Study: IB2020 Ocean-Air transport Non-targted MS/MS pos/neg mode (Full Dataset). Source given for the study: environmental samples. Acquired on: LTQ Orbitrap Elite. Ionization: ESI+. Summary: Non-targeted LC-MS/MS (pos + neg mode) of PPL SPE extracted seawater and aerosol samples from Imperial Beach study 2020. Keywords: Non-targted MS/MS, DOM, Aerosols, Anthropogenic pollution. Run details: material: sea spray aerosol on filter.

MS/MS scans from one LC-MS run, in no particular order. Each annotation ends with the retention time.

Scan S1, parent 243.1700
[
{81.0693, 166} "C6H9+"
{98.0960, 1259} "C6H12N+"
{115.1226, 184} "C6H15N2+"
{116.1066, 351} "C6H14NO+"
{196.1327, 671} "C11H18NO2+"
{205.0162, 65}
{207.1486, 364} "C12H19N2O+"
{208.1327, 453} "C12H18NO2+"
{214.1435, 519} "C11H20NO3+"
{225.1278, 94}
{225.1593, 2808} "C12H21N2O2+"
{226.1433, 3501} "C12H20NO3+"
{243.1698, 10000} "precursor"
]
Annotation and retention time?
The ion is C12H23N2O3+. Elutes at 1.0 min.

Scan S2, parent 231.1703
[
{69.0701, 101}
{86.0961, 1688} "C5H12N+"
{87.0806, 158}
{100.0756, 155}
{104.1070, 214}
{111.0441, 250}
{128.0702, 781} "C6H10NO2+"
{140.0707, 214}
{168.1384, 359}
{186.1479, 409} "C10H20NO2+"
{196.1329, 2905} "C11H18NO2+"
{213.1295, 120}
{214.1435, 10000} "C11H20NO3+"
{231.1689, 1133} "precursor"
]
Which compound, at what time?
Ion C11H23N2O3+, likely [M+H]+ of C11H22N2O3; structure open. Likely class: Fatty Acyls. Elutes at 2.0 min.
Possible structures for C11H22N2O3 [M+H]+ (probability): 14% NC(=O)CCCCC(=O)NCCCCCO (in silico); 86% none of these

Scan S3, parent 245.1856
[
{100.0754, 579} "C5H10NO+"
{100.1117, 1766} "C6H14N+"
{114.0911, 88} "C6H12NO+"
{117.1384, 321} "C6H17N2+"
{128.0703, 91} "C6H10NO2+"
{129.0544, 53}
{132.1016, 52}
{209.1646, 1056} "C12H21N2O+"
{210.1488, 223} "C12H20NO2+"
{227.1084, 54}
{227.1751, 1176} "C12H23N2O2+"
{228.1231, 78}
{228.1593, 368} "C12H22NO3+"
{245.1857, 10000} "precursor"
]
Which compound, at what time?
Ion C12H25N2O3+, likely [M+H]+ of C12H24N2O3; structure open. Elutes at 1.9 min.
Possible structures for C12H24N2O3 [M+H]+ (probability): 22% 6-(6-aminohexylamino)-6-oxohexanoic acid, NCCCCCCNC(=O)CCCCC(=O)O (in silico); 78% none of these

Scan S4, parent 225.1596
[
{81.0694, 381} "C6H9+"
{98.0961, 3325} "C6H12N+"
{115.1227, 109}
{123.0797, 54}
{128.0701, 79}
{139.0862, 65}
{157.0971, 78}
{165.0911, 60}
{170.1171, 65}
{178.1222, 97}
{193.0862, 62}
{196.1329, 349} "C11H18NO2+"
{207.1014, 81}
{207.1490, 1377} "C12H19N2O+"
{208.1330, 368} "C12H18NO2+"
{225.1595, 10000} "precursor"
]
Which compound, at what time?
The ion is C12H21N2O2+. Elutes at 1.0 min.

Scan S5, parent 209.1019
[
{75.0954, 1293}
{87.0443, 4466} "C4H7O2+"
{89.0599, 4131} "C4H9O2+"
{103.0386, 10000} "C4H7O3+"
{103.0753, 2431} "C5H11O2+"
{133.0851, 1391} "C6H13O3+"
{135.0807, 2147}
{149.0599, 2191}
{149.0962, 2842}
{163.0757, 3006}
{163.0957, 8605} "C7H15O4+"
{163.1112, 1475}
{167.0707, 1854}
{167.1052, 1313}
{181.0496, 2138}
{181.0847, 1335}
{191.1062, 2163}
{191.1426, 1366}
]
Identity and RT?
The ion is C8H17O6+. Elutes at 1.6 min.
